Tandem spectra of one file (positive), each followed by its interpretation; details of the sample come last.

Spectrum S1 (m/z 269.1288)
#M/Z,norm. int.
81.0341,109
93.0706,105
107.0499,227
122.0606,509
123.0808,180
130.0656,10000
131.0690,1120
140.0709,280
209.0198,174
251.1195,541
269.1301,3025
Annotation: C16H17N2O2+; most likely C16H16N2O2 as [M+H]+. No structure assigned. Likely class: Indoles and derivatives. Confidence 0.97. RT = 558 s.
Peaks:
- 122.0606 C7H8NO+
- 130.0656 C9H8N+
- 251.1195 C16H15N2O+ (H2O lost)
- 269.1301 C16H17N2O2+ precursor

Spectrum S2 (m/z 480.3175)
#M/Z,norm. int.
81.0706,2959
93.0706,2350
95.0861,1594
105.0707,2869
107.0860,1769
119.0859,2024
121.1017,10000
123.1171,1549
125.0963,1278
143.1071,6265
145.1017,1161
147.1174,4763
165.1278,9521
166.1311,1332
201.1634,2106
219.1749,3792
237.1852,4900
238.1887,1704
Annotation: C23H46NO9+; most likely C23H42O9 as [M+NH4]+. No structure assigned. Confidence 0.95. RT = 559 s.
Peaks:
- 81.0706 C6H9+
- 93.0706 C7H9+
- 95.0861 C7H11+
- 105.0707 C8H9+
- 107.0860 C8H11+
- 119.0859 C9H11+
- 121.1017 C9H13+
- 123.1171 C9H15+
- 125.0963 C8H13O+
- 143.1071 C8H15O2+
- 145.1017 C11H13+
- 147.1174 C11H15+
- 165.1278 C11H17O+
- 219.1749 C15H23O+
- 237.1852 C15H25O2+

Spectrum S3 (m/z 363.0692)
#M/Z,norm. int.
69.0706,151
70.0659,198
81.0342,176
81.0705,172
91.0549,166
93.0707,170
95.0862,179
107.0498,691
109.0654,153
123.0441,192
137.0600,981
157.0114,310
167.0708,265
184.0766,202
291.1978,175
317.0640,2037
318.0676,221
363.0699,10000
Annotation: C15H16NaO9+; most likely C15H16O9 as [M+Na]+. No structure assigned. Confidence 0.93. RT = 559 s.
Peaks:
- 69.0706 C5H9+
- 81.0342 C5H5O+
- 81.0705 C6H9+
- 91.0549 C7H7+
- 93.0707 C7H9+
- 95.0862 C7H11+
- 107.0498 C7H7O+
- 109.0654 C7H9O+
- 123.0441 C7H7O2+
- 137.0600 C8H9O2+
- 157.0114 C4H6NaO5+
- 167.0708 C9H11O3+
- 317.0640 C14H14NaO7+ (CH2O2 lost)
- 363.0699 C15H16NaO9+ precursor

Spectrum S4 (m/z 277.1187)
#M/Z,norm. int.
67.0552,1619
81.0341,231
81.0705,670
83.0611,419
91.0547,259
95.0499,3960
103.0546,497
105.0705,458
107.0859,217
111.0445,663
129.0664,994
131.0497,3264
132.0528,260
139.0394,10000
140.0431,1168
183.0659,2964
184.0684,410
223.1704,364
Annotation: Ion formula C14H17N2O4+; adduct and structure open. Confidence 0.99. RT = 559 s.
Peaks:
- 67.0552 C5H7+
- 81.0705 C6H9+
- 83.0611 C4H7N2+
- 95.0499 C6H7O+
- 103.0546 C8H7+
- 105.0705 C8H9+
- 111.0445 C6H7O2+
- 129.0664 C5H9N2O2+
- 131.0497 C9H7O+
- 139.0394 C7H7O3+
- 183.0659 C9H11O4+ (C5H6N2 lost)

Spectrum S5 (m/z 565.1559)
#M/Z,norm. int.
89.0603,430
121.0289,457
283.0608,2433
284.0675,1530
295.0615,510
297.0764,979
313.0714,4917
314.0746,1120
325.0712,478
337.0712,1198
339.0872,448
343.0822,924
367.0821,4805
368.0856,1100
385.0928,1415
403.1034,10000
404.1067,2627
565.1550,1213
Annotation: C26H29O14+; most likely C26H28O14 as [M+H]+. No structure assigned. Likely class: Flavonoids. Confidence 1.00. RT = 561 s.
Peaks:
- 89.0603 C4H9O2+
- 121.0289 C7H5O2+
- 283.0608 C16H11O5+
- 295.0615 C17H11O5+
- 297.0764 C17H13O5+
- 313.0714 C17H13O6+
- 339.0872 C19H15O6+
- 343.0822 C18H15O7+
- 367.0821 C20H15O7+
- 385.0928 C20H17O8+
- 403.1034 C20H19O9+
- 565.1550 C26H29O14+ precursor

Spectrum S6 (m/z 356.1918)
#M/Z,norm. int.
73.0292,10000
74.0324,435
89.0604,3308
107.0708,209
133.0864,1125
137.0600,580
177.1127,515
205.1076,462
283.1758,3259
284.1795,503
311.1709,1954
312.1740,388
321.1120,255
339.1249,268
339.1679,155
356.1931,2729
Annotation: C14H30NO9+; most likely C14H26O9 as [M+NH4]+. No structure assigned. Confidence 0.80. RT = 561 s.
Peaks:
- 73.0292 C3H5O2+
- 89.0604 C4H9O2+
- 133.0864 C6H13O3+
- 137.0600 C8H9O2+
- 177.1127 C8H17O4+
- 205.1076 C9H17O5+
- 283.1758 C12H27O7+ (C2H3NO2 lost)
- 311.1709 C13H27O8+ (CH3NO lost)
- 356.1931 C14H30NO9+ precursor
Possible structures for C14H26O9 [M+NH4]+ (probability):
- O=C(O)CCOCCOCCOCCOCCOCCC(=O)O: 19%
- O=COCCOCCOCCOCCOCCOCCOC=O (in silico): 14%
- none of these: 67%

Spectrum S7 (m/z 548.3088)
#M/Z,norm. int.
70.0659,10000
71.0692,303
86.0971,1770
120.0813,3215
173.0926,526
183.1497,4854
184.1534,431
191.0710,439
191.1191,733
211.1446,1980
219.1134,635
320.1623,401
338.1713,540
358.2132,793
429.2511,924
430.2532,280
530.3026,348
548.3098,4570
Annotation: C27H42N5O7+; most likely C27H41N5O7 as [M+H]+. No structure assigned. Likely class: Polypeptides. Confidence 1.00. RT = 562 s.
Peaks:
- 70.0659 C4H8N+
- 86.0971 C5H12N+
- 120.0813 C8H10N+
- 173.0926 C7H13N2O3+
- 183.1497 C10H19N2O+
- 191.0710 C11H11O3+
- 191.1191 C11H15N2O+
- 211.1446 C11H19N2O2+
- 219.1134 C12H15N2O2+
- 320.1623 C16H22N3O4+
- 429.2511 C23H33N4O4+
- 548.3098 C27H42N5O7+ precursor
Possible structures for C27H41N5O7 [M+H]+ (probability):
- CCC(C)C(NC(=O)C1CCCN1)C(=O)NC(Cc1ccccc1)C(=O)NC(C)C(=O)NC(C(=O)O)C(C)O (in silico): 19%
- none of these: 81%

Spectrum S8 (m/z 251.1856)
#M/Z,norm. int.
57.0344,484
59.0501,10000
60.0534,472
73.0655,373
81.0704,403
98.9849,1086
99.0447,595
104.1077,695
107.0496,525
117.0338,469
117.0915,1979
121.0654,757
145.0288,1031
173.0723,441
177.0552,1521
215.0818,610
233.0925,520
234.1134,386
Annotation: C12H27O5+; most likely C12H26O5 as [M+H]+. No structure assigned. Likely class: Organooxygen compounds. Confidence 0.96. RT = 565 s.
Peaks:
- 57.0344 C3H5O+
- 59.0501 C3H7O+
- 81.0704 C6H9+
- 99.0447 C5H7O2+
- 107.0496 C7H7O+
- 117.0915 C6H13O2+
- 121.0654 C8H9O+
Possible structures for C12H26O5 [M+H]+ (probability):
- Tetrapropylene glycol, CC(O)COC(C)COC(C)COC(C)CO: 48%
- CC(O)COC(C)COCC(C)OCC(C)O: 5%
- none of these: 47%

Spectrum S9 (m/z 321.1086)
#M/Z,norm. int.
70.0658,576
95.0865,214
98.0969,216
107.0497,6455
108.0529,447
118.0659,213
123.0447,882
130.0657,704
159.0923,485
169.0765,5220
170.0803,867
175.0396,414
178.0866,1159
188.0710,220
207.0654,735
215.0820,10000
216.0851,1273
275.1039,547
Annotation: C15H17N2O6+; most likely C15H16N2O6 as [M+H]+. No structure assigned. Likely class: Carboxylic acids and derivatives. Confidence 0.98. RT = 566 s.
Peaks:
- 70.0658 C4H8N+
- 107.0497 C7H7O+
- 123.0447 C7H7O2+
- 130.0657 C9H8N+
- 159.0923 C10H11N2+
- 169.0765 C11H9N2+
- 175.0396 C10H7O3+
- 178.0866 C10H12NO2+
- 207.0654 C11H11O4+
- 215.0820 C12H11N2O2+
- 275.1039 C14H15N2O4+ (CH2O2 lost)
Possible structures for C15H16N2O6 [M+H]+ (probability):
- O=C(O)CC(NC(Cc1c[nH]c2ccccc12)C(=O)O)C(=O)O: 14%
- O=C(O)CC(O)C(=O)NC(Cc1c[nH]c2ccccc12)C(=O)O (in silico): 8%
- none of these: 78%

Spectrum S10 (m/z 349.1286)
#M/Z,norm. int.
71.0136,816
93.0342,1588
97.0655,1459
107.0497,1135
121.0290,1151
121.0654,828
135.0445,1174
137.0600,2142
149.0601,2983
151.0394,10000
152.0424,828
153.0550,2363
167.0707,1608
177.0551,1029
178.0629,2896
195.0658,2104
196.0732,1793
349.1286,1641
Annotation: Ion formula C18H21O7+; adduct and structure open. Confidence 1.00. RT = 567 s.
Peaks:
- 71.0136 C3H3O2+
- 93.0342 C6H5O+
- 97.0655 C6H9O+
- 107.0497 C7H7O+
- 121.0290 C7H5O2+
- 121.0654 C8H9O+
- 135.0445 C8H7O2+
- 137.0600 C8H9O2+
- 149.0601 C9H9O2+
- 151.0394 C8H7O3+
- 153.0550 C8H9O3+
- 167.0707 C9H11O3+
- 177.0551 C10H9O3+
- 178.0629 C10H10O3+•
- 195.0658 C10H11O4+
- 196.0732 C10H12O4+•
- 349.1286 C18H21O7+ precursor

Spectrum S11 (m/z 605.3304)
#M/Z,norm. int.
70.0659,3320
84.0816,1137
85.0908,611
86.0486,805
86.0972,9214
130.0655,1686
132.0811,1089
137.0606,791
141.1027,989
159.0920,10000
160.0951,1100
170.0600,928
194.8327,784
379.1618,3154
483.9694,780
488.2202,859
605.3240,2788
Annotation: C29H45N6O8+; most likely C29H44N6O8 as [M+H]+. No structure assigned. Likely class: Polypeptides. Confidence 0.95. RT = 569 s.
Peaks:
- 70.0659 C4H8N+
- 84.0816 C5H10N+
- 86.0972 C5H12N+
- 130.0655 C9H8N+
- 132.0811 C9H10N+
- 137.0606 C8H9O2+
- 141.1027 C7H13N2O+
- 159.0920 C10H11N2+

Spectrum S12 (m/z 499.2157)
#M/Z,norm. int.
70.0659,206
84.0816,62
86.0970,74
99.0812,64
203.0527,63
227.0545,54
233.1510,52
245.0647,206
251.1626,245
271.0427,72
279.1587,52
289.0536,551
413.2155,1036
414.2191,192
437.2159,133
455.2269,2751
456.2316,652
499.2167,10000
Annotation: C22H36NaO11+; most likely C22H36O11 as [M+Na]+. No structure assigned. Confidence 0.95. RT = 574 s.
Peaks:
- 245.0647 C8H14NaO7+
- 251.1626 C13H24NaO3+
- 289.0536 C9H14NaO9+
- 413.2155 C19H34NaO8+ (C3H2O3 lost)
- 437.2159 C21H34NaO8+ (CH2O3 lost)
- 455.2269 C21H36NaO9+ (CO2 lost)
- 499.2167 C22H36NaO11+ precursor

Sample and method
Organism: Cyrtopodium glutiniferum
Mass spectrometer: Q Exactive Plus
Preparation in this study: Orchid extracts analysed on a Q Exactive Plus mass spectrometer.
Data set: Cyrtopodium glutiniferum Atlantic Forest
